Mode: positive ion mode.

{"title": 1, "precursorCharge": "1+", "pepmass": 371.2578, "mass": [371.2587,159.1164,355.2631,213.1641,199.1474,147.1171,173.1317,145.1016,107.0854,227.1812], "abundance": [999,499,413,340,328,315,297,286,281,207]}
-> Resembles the [M+H-2H2O]+ spectrum of Muricholic acid (CC(CCC(=O)O)C1CCC2C3C(O)C(O)C4CC(O)CCC4(C)C3CCC12C, m/z 373.2737); the precursor differs by -H2. Ion formula C24H35O3+. The scaffold is a hypothesis. RT 302 s.
Assigned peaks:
  107.0854 C8H11+
  145.1016 C11H13+
  147.1171 C11H15+
  159.1164 C12H15+
  173.1317 C13H17+
  199.1474 C15H19+
  213.1641 C16H21+
  371.2587 C24H35O3+ precursor

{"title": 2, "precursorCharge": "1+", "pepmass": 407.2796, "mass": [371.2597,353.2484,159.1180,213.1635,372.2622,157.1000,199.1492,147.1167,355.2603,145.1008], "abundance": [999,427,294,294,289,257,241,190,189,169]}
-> Ion formula C24H39O5+; adduct and structure open. Class: Steroids and steroid derivatives. RT 304 s.
Candidates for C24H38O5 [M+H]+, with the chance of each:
  0.11 3-alpha-7-beta-12-keto, CC(CCC(=O)O)C1CCC2C3C(O)CC4CC(O)CCC4(C)C3CC(=O)C12C
  0.05 3beta,7alpha,12alpha-Trihydroxychol-5-en-24-oic Acid, CC(CCC(=O)O)C1CCC2C3C(O)C=C4CC(O)CCC4(C)C3CC(O)C12C
  0.04 7-Ketodeoxycholic acid, CC(CCC(=O)O)C1CCC2C3C(=O)CC4CC(O)CCC4(C)C3CC(O)C12C
  0.80 something else
Assigned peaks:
  145.1008 C11H13+
  147.1167 C11H15+
  199.1492 C15H19+
  213.1635 C16H21+
  353.2484 C24H33O2+ loss of 3 H2O
  371.2597 C24H35O3+ loss of 2 H2O

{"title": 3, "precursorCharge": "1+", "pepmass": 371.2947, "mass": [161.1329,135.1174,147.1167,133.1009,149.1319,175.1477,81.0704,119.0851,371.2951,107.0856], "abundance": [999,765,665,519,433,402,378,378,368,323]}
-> Ion formula C25H39O2+; adduct and structure open. Class: Steroids and steroid derivatives. RT 401 s.
Assigned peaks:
  81.0704 C6H9+
  107.0856 C8H11+
  119.0851 C9H11+
  133.1009 C10H13+
  135.1174 C10H15+
  147.1167 C11H15+
  149.1319 C11H17+
  161.1329 C12H17+
  175.1477 C13H19+
  371.2951 C25H39O2+ precursor

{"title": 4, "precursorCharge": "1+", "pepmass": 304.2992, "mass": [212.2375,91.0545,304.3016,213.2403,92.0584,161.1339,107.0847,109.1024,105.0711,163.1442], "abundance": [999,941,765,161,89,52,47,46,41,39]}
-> [M]+ of C21H38N: Benzododecinium, CCCCCCCCCCCC[N+](C)(C)Cc1ccccc1, or an isomer much like it. Class: Benzene and substituted derivatives. RT 407 s.
Candidates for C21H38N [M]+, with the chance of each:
  0.95 Benzododecinium, CCCCCCCCCCCC[N+](C)(C)Cc1ccccc1
  0.05 something else
Assigned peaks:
  91.0545 C7H7+
  107.0847 C8H11+
  212.2375 C14H30N+ loss of C7H8
  304.3016 C21H38N+ precursor

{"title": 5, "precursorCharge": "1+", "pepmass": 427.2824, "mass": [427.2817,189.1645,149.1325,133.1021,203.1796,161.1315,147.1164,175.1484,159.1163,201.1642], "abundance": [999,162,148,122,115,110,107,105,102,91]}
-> [M+Na]+ of C25H40O4: methyl (3alpha)-3-hydroxy-12-oxocholan-24-oate, COC(=O)CCC(C)C1CCC2C3CCC4CC(O)CCC4(C)C3CC(=O)C12C, or an isomer much like it. Class: Steroids and steroid derivatives. Another ion of the same compound would help confirm this. RT 417 s.
Assigned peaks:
  133.1021 C10H13+
  147.1164 C11H15+
  149.1325 C11H17+
  159.1163 C12H15+
  175.1484 C13H19+
  189.1645 C14H21+
  201.1642 C15H21+
  203.1796 C15H23+
  427.2817 C25H40NaO4+ precursor

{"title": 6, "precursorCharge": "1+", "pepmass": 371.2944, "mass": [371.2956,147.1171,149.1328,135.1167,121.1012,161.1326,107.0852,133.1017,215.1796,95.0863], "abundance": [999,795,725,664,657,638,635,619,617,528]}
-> Ion formula C25H39O2+; adduct and structure open. Class: Steroids and steroid derivatives. RT 439 s.
Assigned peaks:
  95.0863 C7H11+
  107.0852 C8H11+
  121.1012 C9H13+
  133.1017 C10H13+
  135.1167 C10H15+
  147.1171 C11H15+
  149.1328 C11H17+
  161.1326 C12H17+
  215.1796 C16H23+
  371.2956 C25H39O2+ precursor

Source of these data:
Sample origin: Mus musculus
Mass spectrometer: maXis
Preparation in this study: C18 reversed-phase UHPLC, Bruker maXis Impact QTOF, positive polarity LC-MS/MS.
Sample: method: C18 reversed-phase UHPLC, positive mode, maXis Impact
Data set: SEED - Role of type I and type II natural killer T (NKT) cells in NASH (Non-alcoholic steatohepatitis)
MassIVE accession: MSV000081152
